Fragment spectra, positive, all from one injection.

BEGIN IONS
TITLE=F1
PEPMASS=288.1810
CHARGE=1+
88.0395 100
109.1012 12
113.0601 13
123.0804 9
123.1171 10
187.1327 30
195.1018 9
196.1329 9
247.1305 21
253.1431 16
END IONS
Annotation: Ion formula C14H26NO5+; adduct and structure open. Confidence 0.98. tR 4.5 min.
Fragment ions: m/z 253.1431 C14H21O4+ loss of H2O + NH3 | m/z 196.1329 C11H18NO2+ loss of C3H8O3 | m/z 195.1018 C11H15O3+ loss of C3H11NO2 | m/z 187.1327 C10H19O3+ | m/z 123.1171 C9H15+ | m/z 113.0601 C6H9O2+ | m/z 109.1012 C8H13+ | m/z 88.0395 C3H6NO2+

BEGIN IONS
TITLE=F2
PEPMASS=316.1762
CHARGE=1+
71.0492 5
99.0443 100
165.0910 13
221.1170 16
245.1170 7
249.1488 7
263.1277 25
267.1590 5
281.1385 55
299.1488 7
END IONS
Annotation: Likely formula C15H22O6 ([M+NH4]+, ion C15H26NO6+). Confidence 0.96. tR 4.5 min.
Fragment ions: m/z 299.1488 C15H23O6+ loss of NH3 | m/z 281.1385 C15H21O5+ loss of H2O + NH3 | m/z 263.1277 C15H19O4+ loss of 2 H2O + NH3 | m/z 245.1170 C15H17O3+ loss of H9NO3 | m/z 221.1170 C13H17O3+ loss of C2H9NO3 | m/z 165.0910 C10H13O2+ | m/z 99.0443 C5H7O2+ | m/z 71.0492 C4H7O+

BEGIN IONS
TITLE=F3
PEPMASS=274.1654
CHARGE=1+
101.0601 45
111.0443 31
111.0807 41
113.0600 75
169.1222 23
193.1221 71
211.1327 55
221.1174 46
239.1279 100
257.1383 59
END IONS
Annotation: Likely formula C13H20O5 ([M+NH4]+, ion C13H24NO5+). Confidence 0.99. tR 4.6 min.
Fragment ions: m/z 257.1383 C13H21O5+ loss of NH3 | m/z 239.1279 C13H19O4+ loss of H2O + NH3 | m/z 221.1174 C13H17O3+ loss of 2 H2O + NH3 | m/z 211.1327 C12H19O3+ loss of CH5NO2 | m/z 193.1221 C12H17O2+ loss of CH7NO3 | m/z 169.1222 C10H17O2+ | m/z 113.0600 C6H9O2+ | m/z 111.0807 C7H11O+ | m/z 111.0443 C6H7O2+ | m/z 101.0601 C5H9O2+
Candidates for C13H20O5 [M+NH4]+, with the chance of each: 0.36 CC1CC(C)(C2OC(=O)C(C)C(O)C2C)OC1=O | 0.08 CC(=O)C1(C)CC2(O)CC(C)(C(C)=O)OC2(C)O1 | 0.56 something else

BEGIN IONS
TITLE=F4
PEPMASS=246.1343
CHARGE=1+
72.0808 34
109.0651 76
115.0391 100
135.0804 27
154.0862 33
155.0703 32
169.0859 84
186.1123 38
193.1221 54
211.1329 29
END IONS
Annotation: Likely formula C11H19NO5 ([M+H]+, ion C11H20NO5+). Confidence 0.93. tR 4.7 min.
Fragment ions: m/z 186.1123 C9H16NO3+ loss of C2H4O2 | m/z 169.0859 C9H13O3+ loss of C2H7NO2 | m/z 155.0703 C8H11O3+ loss of C3H9NO2 | m/z 154.0862 C8H12NO2+ loss of C3H8O3 | m/z 135.0804 C9H11O+ | m/z 115.0391 C5H7O3+ | m/z 109.0651 C7H9O+ | m/z 72.0808 C4H10N+

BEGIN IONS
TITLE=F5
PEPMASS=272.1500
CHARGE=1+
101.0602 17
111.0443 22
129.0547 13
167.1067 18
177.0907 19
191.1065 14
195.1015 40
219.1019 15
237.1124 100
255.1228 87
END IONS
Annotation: Ion formula C13H22NO5+; adduct and structure open. Confidence 1.00. tR 4.7 min.
Fragment ions: m/z 255.1228 C13H19O5+ loss of NH3 | m/z 237.1124 C13H17O4+ loss of H2O + NH3 | m/z 219.1019 C13H15O3+ loss of 2 H2O + NH3 | m/z 195.1015 C11H15O3+ loss of C2H7NO2 | m/z 191.1065 C12H15O2+ loss of CH7NO3 | m/z 177.0907 C11H13O2+ loss of C2H9NO3 | m/z 167.1067 C10H15O2+ | m/z 129.0547 C6H9O3+ | m/z 111.0443 C6H7O2+ | m/z 101.0602 C5H9O2+

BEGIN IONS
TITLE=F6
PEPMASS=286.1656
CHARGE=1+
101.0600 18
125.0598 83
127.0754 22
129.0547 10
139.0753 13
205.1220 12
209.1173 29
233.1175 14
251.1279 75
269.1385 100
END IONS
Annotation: Ion formula C14H24NO5+; adduct and structure open. Confidence 1.00. tR 4.8 min.
Fragment ions: m/z 269.1385 C14H21O5+ loss of NH3 | m/z 251.1279 C14H19O4+ loss of H2O + NH3 | m/z 233.1175 C14H17O3+ loss of 2 H2O + NH3 | m/z 209.1173 C12H17O3+ loss of C2H7NO2 | m/z 205.1220 C13H17O2+ loss of CH7NO3 | m/z 139.0753 C8H11O2+ | m/z 129.0547 C6H9O3+ | m/z 127.0754 C7H11O2+ | m/z 125.0598 C7H9O2+ | m/z 101.0600 C5H9O2+

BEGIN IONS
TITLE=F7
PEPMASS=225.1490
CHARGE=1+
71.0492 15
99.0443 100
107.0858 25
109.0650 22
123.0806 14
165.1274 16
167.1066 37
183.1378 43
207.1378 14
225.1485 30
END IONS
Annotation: Ion formula C13H21O3+; adduct and structure open. Confidence 1.00. tR 4.8 min.
Fragment ions: m/z 225.1485 C13H21O3+ (precursor) | m/z 207.1378 C13H19O2+ loss of H2O | m/z 183.1378 C11H19O2+ loss of C2H2O | m/z 167.1066 C10H15O2+ loss of C3H6O | m/z 165.1274 C11H17O+ loss of C2H4O2 | m/z 109.0650 C7H9O+ | m/z 107.0858 C8H11+ | m/z 99.0443 C5H7O2+ | m/z 71.0492 C4H7O+

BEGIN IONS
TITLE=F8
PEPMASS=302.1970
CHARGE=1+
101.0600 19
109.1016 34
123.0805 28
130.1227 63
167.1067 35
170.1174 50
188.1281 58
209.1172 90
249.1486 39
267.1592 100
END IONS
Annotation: Ion formula C15H28NO5+; adduct and structure open. Confidence 0.98. tR 4.8 min.
Fragment ions: m/z 267.1592 C15H23O4+ loss of H2O + NH3 | m/z 249.1486 C15H21O3+ loss of 2 H2O + NH3 | m/z 209.1172 C12H17O3+ loss of C3H11NO2 | m/z 188.1281 C9H18NO3+ | m/z 170.1174 C9H16NO2+ | m/z 167.1067 C10H15O2+ | m/z 109.1016 C8H13+ | m/z 101.0600 C5H9O2+

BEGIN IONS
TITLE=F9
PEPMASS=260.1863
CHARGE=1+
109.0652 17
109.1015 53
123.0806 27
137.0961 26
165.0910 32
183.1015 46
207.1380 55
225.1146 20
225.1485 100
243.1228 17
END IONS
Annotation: Likely formula C13H22O4 ([M+NH4]+, ion C13H26NO4+). Confidence 0.94. tR 4.8 min.
Fragment ions: m/z 225.1485 C13H21O3+ loss of H2O + NH3 | m/z 207.1380 C13H19O2+ loss of 2 H2O + NH3 | m/z 183.1015 C10H15O3+ loss of C3H11NO | m/z 165.0910 C10H13O2+ loss of C3H13NO2 | m/z 109.1015 C8H13+ | m/z 109.0652 C7H9O+

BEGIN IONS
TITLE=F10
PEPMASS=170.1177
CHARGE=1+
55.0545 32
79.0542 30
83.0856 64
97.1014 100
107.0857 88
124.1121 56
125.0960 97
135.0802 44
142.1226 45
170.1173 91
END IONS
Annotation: Ion formula C9H16NO2+; adduct and structure open. May be an in-source fragment. Confidence 1.00. tR 5.0 min.
Fragment ions: m/z 170.1173 C9H16NO2+ (precursor) | m/z 142.1226 C8H16NO+ loss of CO | m/z 135.0802 C9H11O+ loss of H2O + NH3 | m/z 124.1121 C8H14N+ loss of CH2O2 | m/z 107.0857 C8H11+ loss of CH5NO2 | m/z 97.1014 C7H13+ loss of C2H3NO2 | m/z 83.0856 C6H11+ loss of C3H5NO2 | m/z 79.0542 C6H7+ loss of C3H9NO2 | m/z 55.0545 C4H7+

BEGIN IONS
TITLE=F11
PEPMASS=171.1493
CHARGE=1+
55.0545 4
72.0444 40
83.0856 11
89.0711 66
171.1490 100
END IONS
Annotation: Likely formula C9H18N2O ([M+H]+, ion C9H19N2O+). Confidence 0.91. tR 5.1 min.
Fragment ions: m/z 171.1490 C9H19N2O+ (precursor) | m/z 89.0711 C3H9N2O+ loss of C6H10 | m/z 83.0856 C6H11+ loss of C3H8N2O | m/z 72.0444 C3H6NO+ loss of C6H13N | m/z 55.0545 C4H7+
Candidates for C9H18N2O [M+H]+, with the chance of each: 0.28 3-Cyclohexyl-1,1-dimethylurea, CN(C)C(=O)NC1CCCCC1 | 0.72 something else

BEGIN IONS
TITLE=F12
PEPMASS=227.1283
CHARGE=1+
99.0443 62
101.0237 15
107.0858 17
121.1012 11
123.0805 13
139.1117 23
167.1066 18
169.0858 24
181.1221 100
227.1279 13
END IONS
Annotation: Ion formula C12H19O4+; adduct and structure open. Confidence 1.00. tR 5.1 min.
Fragment ions: m/z 227.1279 C12H19O4+ (precursor) | m/z 181.1221 C11H17O2+ loss of CH2O2 | m/z 169.0858 C9H13O3+ loss of C3H6O | m/z 167.1066 C10H15O2+ loss of C2H4O2 | m/z 139.1117 C9H15O+ loss of C3H4O3 | m/z 107.0858 C8H11+ | m/z 101.0237 C4H5O3+ | m/z 99.0443 C5H7O2+

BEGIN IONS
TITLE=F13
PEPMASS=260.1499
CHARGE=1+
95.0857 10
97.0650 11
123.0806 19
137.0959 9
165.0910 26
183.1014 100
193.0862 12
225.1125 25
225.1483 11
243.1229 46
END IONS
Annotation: Likely formula C12H18O5 ([M+NH4]+, ion C12H22NO5+). Confidence 0.96. tR 5.2 min.
Fragment ions: m/z 243.1229 C12H19O5+ loss of NH3 | m/z 225.1125 C12H17O4+ loss of H2O + NH3 | m/z 193.0862 C11H13O3+ loss of CH9NO2 | m/z 183.1014 C10H15O3+ loss of C2H7NO2 | m/z 165.0910 C10H13O2+ loss of C2H9NO3 | m/z 97.0650 C6H9O+ | m/z 95.0857 C7H11+

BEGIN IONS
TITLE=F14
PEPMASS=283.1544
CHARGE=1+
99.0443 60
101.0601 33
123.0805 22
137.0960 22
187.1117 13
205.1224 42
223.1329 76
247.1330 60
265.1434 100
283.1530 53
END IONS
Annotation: Ion formula C15H23O5+; adduct and structure open. Confidence 1.00. tR 5.3 min.
Fragment ions: m/z 283.1530 C15H23O5+ (precursor) | m/z 265.1434 C15H21O4+ loss of H2O | m/z 247.1330 C15H19O3+ loss of 2 H2O | m/z 223.1329 C13H19O3+ loss of C2H4O2 | m/z 205.1224 C13H17O2+ loss of C2H6O3 | m/z 187.1117 C13H15O+ loss of C2H8O4 | m/z 101.0601 C5H9O2+ | m/z 99.0443 C5H7O2+

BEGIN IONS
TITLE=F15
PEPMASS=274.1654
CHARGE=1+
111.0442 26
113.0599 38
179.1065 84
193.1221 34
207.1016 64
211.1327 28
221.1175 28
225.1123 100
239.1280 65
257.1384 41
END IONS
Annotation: Ion formula C13H24NO5+; adduct and structure open. Confidence 1.00. tR 5.4 min.
Fragment ions: m/z 257.1384 C13H21O5+ loss of NH3 | m/z 239.1280 C13H19O4+ loss of H2O + NH3 | m/z 225.1123 C12H17O4+ loss of CH7NO | m/z 221.1175 C13H17O3+ loss of 2 H2O + NH3 | m/z 211.1327 C12H19O3+ loss of CH5NO2 | m/z 207.1016 C12H15O3+ loss of CH9NO2 | m/z 193.1221 C12H17O2+ loss of CH7NO3 | m/z 179.1065 C11H15O2+ loss of C2H9NO3 | m/z 113.0599 C6H9O2+ | m/z 111.0442 C6H7O2+

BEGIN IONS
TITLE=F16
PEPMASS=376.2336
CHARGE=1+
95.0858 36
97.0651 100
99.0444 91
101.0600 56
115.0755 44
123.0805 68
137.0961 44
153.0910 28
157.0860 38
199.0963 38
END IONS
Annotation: Likely formula C18H30O7 ([M+NH4]+, ion C18H34NO7+). Confidence 0.94. tR 5.4 min.
Fragment ions: m/z 199.0963 C10H15O4+ | m/z 157.0860 C8H13O3+ | m/z 153.0910 C9H13O2+ | m/z 115.0755 C6H11O2+ | m/z 101.0600 C5H9O2+ | m/z 99.0444 C5H7O2+ | m/z 97.0651 C6H9O+ | m/z 95.0858 C7H11+

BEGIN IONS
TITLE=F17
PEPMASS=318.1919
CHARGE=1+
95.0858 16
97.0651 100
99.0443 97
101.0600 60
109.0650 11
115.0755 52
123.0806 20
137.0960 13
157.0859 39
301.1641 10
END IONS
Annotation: Ion formula C15H28NO6+; adduct and structure open. Confidence 0.98. tR 5.5 min.
Fragment ions: m/z 301.1641 C15H25O6+ loss of NH3 | m/z 157.0859 C8H13O3+ | m/z 115.0755 C6H11O2+ | m/z 109.0650 C7H9O+ | m/z 101.0600 C5H9O2+ | m/z 99.0443 C5H7O2+ | m/z 97.0651 C6H9O+ | m/z 95.0858 C7H11+

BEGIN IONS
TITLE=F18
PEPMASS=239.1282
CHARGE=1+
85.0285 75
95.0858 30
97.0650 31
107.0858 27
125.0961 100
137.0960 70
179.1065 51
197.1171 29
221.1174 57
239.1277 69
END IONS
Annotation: Ion formula C13H19O4+; adduct and structure open. Confidence 1.00. tR 5.5 min.
Fragment ions: m/z 239.1277 C13H19O4+ (precursor) | m/z 221.1174 C13H17O3+ loss of H2O | m/z 197.1171 C11H17O3+ loss of C2H2O | m/z 179.1065 C11H15O2+ loss of C2H4O2 | m/z 107.0858 C8H11+ | m/z 97.0650 C6H9O+ | m/z 95.0858 C7H11+ | m/z 85.0285 C4H5O2+

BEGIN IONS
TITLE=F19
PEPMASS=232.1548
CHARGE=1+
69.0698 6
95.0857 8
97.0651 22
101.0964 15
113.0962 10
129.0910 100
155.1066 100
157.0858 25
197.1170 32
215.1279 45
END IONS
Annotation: Ion formula C11H22NO4+; adduct and structure open. Confidence 1.00. tR 5.6 min.
Fragment ions: m/z 215.1279 C11H19O4+ loss of NH3 | m/z 197.1170 C11H17O3+ loss of H2O + NH3 | m/z 157.0858 C8H13O3+ loss of C3H9NO | m/z 155.1066 C9H15O2+ loss of C2H7NO2 | m/z 129.0910 C7H13O2+ | m/z 113.0962 C7H13O+ | m/z 101.0964 C6H13O+ | m/z 97.0651 C6H9O+ | m/z 95.0857 C7H11+ | m/z 69.0698 C5H9+

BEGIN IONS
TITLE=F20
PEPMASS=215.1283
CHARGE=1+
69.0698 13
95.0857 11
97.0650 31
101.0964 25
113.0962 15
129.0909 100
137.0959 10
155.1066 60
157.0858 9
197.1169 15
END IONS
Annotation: Ion formula C11H19O4+; adduct and structure open. Confidence 0.99. tR 5.6 min.
Fragment ions: m/z 197.1169 C11H17O3+ loss of H2O | m/z 157.0858 C8H13O3+ loss of C3H6O | m/z 155.1066 C9H15O2+ loss of C2H4O2 | m/z 129.0909 C7H13O2+ loss of C4H6O2 | m/z 113.0962 C7H13O+ | m/z 101.0964 C6H13O+ | m/z 97.0650 C6H9O+ | m/z 95.0857 C7H11+ | m/z 69.0698 C5H9+

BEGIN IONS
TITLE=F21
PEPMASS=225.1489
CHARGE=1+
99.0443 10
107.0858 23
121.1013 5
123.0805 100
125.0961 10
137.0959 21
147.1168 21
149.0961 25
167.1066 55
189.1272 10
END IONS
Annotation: Ion formula C13H21O3+; adduct and structure open. Confidence 1.00. tR 5.6 min.
Fragment ions: m/z 189.1272 C13H17O+ loss of 2 H2O | m/z 167.1066 C10H15O2+ loss of C3H6O | m/z 149.0961 C10H13O+ loss of C3H8O2 | m/z 147.1168 C11H15+ loss of C2H6O3 | m/z 107.0858 C8H11+ | m/z 99.0443 C5H7O2+

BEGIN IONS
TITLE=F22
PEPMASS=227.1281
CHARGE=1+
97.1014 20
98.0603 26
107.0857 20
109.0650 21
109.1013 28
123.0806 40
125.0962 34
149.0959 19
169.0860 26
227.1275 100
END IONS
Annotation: Ion formula C12H19O4+; adduct and structure open. Confidence 0.99. tR 5.7 min.
Fragment ions: m/z 227.1275 C12H19O4+ (precursor) | m/z 169.0860 C9H13O3+ loss of C3H6O | m/z 149.0959 C10H13O+ loss of C2H6O3 | m/z 109.1013 C8H13+ | m/z 109.0650 C7H9O+ | m/z 107.0857 C8H11+ | m/z 97.1014 C7H13+

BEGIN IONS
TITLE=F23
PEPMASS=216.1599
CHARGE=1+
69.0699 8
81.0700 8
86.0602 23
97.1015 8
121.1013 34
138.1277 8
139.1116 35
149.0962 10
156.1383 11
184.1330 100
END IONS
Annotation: Likely formula C11H21NO3 ([M+H]+, ion C11H22NO3+). Confidence 0.98. tR 5.8 min.
Fragment ions: m/z 184.1330 C10H18NO2+ loss of CH4O | m/z 156.1383 C9H18NO+ loss of C2H4O2 | m/z 149.0962 C10H13O+ loss of CH9NO2 | m/z 139.1116 C9H15O+ loss of C2H7NO2 | m/z 138.1277 C9H16N+ loss of C2H6O3 | m/z 97.1015 C7H13+ | m/z 86.0602 C4H8NO+ | m/z 81.0700 C6H9+ | m/z 69.0699 C5H9+

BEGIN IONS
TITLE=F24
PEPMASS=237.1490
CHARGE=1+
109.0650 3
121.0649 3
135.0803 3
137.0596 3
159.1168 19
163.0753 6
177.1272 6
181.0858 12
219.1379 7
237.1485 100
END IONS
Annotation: Ion formula C14H21O3+; adduct and structure open. Confidence 1.00. tR 5.9 min.
Fragment ions: m/z 237.1485 C14H21O3+ (precursor) | m/z 219.1379 C14H19O2+ loss of H2O | m/z 181.0858 C10H13O3+ loss of C4H8 | m/z 177.1272 C12H17O+ loss of C2H4O2 | m/z 163.0753 C10H11O2+ loss of C4H10O | m/z 159.1168 C12H15+ loss of C2H6O3 | m/z 137.0596 C8H9O2+ | m/z 135.0803 C9H11O+ | m/z 121.0649 C8H9O+ | m/z 109.0650 C7H9O+

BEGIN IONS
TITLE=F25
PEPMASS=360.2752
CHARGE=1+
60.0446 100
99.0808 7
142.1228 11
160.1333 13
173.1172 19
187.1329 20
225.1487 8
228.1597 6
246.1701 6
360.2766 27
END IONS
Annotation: Likely formula C19H37NO5 ([M+H]+, ion C19H38NO5+). Confidence 0.85. tR 6.0 min.
Fragment ions: m/z 360.2766 C19H38NO5+ (precursor) | m/z 246.1701 C12H24NO4+ | m/z 228.1597 C12H22NO3+ | m/z 187.1329 C10H19O3+ | m/z 173.1172 C9H17O3+ | m/z 160.1333 C8H18NO2+ | m/z 142.1228 C8H16NO+ | m/z 99.0808 C6H11O+ | m/z 60.0446 C2H6NO+

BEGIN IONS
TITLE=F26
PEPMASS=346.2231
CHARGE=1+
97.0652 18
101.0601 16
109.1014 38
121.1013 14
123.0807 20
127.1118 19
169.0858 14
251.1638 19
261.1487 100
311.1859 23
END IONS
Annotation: Likely formula C17H28O6 ([M+NH4]+, ion C17H32NO6+). Confidence 0.98. tR 6.1 min.
Fragment ions: m/z 311.1859 C17H27O5+ loss of H2O + NH3 | m/z 261.1487 C16H21O3+ loss of CH11NO3 | m/z 251.1638 C15H23O3+ loss of C2H9NO3 | m/z 169.0858 C9H13O3+ | m/z 127.1118 C8H15O+ | m/z 109.1014 C8H13+ | m/z 101.0601 C5H9O2+ | m/z 97.0652 C6H9O+

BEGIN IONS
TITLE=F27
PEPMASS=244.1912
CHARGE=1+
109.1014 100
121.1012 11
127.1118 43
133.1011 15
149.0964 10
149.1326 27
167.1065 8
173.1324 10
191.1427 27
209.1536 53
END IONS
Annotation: Likely formula C13H22O3 ([M+NH4]+, ion C13H26NO3+). Confidence 0.97. tR 6.1 min.
Fragment ions: m/z 209.1536 C13H21O2+ loss of H2O + NH3 | m/z 191.1427 C13H19O+ loss of 2 H2O + NH3 | m/z 173.1324 C13H17+ loss of H9NO3 | m/z 167.1065 C10H15O2+ loss of C3H11NO | m/z 149.1326 C11H17+ loss of C2H9NO3 | m/z 149.0964 C10H13O+ loss of C3H13NO2 | m/z 133.1011 C10H13+ | m/z 127.1118 C8H15O+ | m/z 109.1014 C8H13+

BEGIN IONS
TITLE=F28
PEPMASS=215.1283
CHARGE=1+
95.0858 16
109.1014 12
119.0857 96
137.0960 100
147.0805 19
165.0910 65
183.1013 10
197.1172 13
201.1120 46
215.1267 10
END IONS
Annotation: Likely formula C11H18O4 ([M+H]+, ion C11H19O4+). Confidence 0.99. tR 6.1 min.
Fragment ions: m/z 215.1267 C11H19O4+ (precursor) | m/z 201.1120 C10H17O4+ loss of CH2 | m/z 197.1172 C11H17O3+ loss of H2O | m/z 183.1013 C10H15O3+ loss of CH4O | m/z 165.0910 C10H13O2+ loss of CH6O2 | m/z 147.0805 C10H11O+ loss of CH8O3 | m/z 119.0857 C9H11+ loss of C2H8O4 | m/z 109.1014 C8H13+ | m/z 95.0858 C7H11+
Candidates for C11H18O4 [M+H]+, with the chance of each: 0.08 3-cyclohexyl-4-methoxy-4-oxobutanoic acid, COC(=O)C(CC(=O)O)C1CCCCC1 | 0.04 2-(cyclohexylmethyl)-3-methoxy-3-oxopropanoic acid, COC(=O)C(CC1CCCCC1)C(=O)O | 0.88 something else

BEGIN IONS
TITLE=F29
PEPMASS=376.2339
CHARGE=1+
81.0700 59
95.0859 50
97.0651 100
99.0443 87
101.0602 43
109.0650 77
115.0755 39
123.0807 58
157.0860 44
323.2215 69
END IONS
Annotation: Likely formula C18H30O7 ([M+NH4]+, ion C18H34NO7+). Confidence 0.92. tR 6.2 min.
Fragment ions: m/z 157.0860 C8H13O3+ | m/z 115.0755 C6H11O2+ | m/z 109.0650 C7H9O+ | m/z 101.0602 C5H9O2+ | m/z 99.0443 C5H7O2+ | m/z 97.0651 C6H9O+ | m/z 95.0859 C7H11+ | m/z 81.0700 C6H9+

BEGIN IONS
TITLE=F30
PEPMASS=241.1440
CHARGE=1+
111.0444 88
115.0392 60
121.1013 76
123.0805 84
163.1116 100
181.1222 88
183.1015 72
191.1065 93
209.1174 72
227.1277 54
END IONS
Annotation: Ion formula C13H21O4+; adduct and structure open. Confidence 0.99. tR 6.3 min.
Fragment ions: m/z 227.1277 C12H19O4+ loss of CH2 | m/z 209.1174 C12H17O3+ loss of CH4O | m/z 191.1065 C12H15O2+ loss of CH6O2 | m/z 183.1015 C10H15O3+ loss of C3H6O | m/z 181.1222 C11H17O2+ loss of C2H4O2 | m/z 163.1116 C11H15O+ loss of C2H6O3 | m/z 115.0392 C5H7O3+ | m/z 111.0444 C6H7O2+

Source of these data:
Listed for the study as a whole: environmental samples, Synechococcus
Mass spectrometer: Q Exactive
Study design: An interlaboratory ring trial of non-targeted LC-MS/MS for dissolved organic matter. Seawater DOM extract was mixed with different proportions of Synechococcus algal extract and compared with an algae-only sample and a process blank with standards.
Method: positive mode, Q Exactive, MS2 DDA
Material: Synechococcus algae extract only
Data set: DOM LCMS Interlab Ring Trial - Lab 2
Keywords: Interlab DOM LCMS ring trial
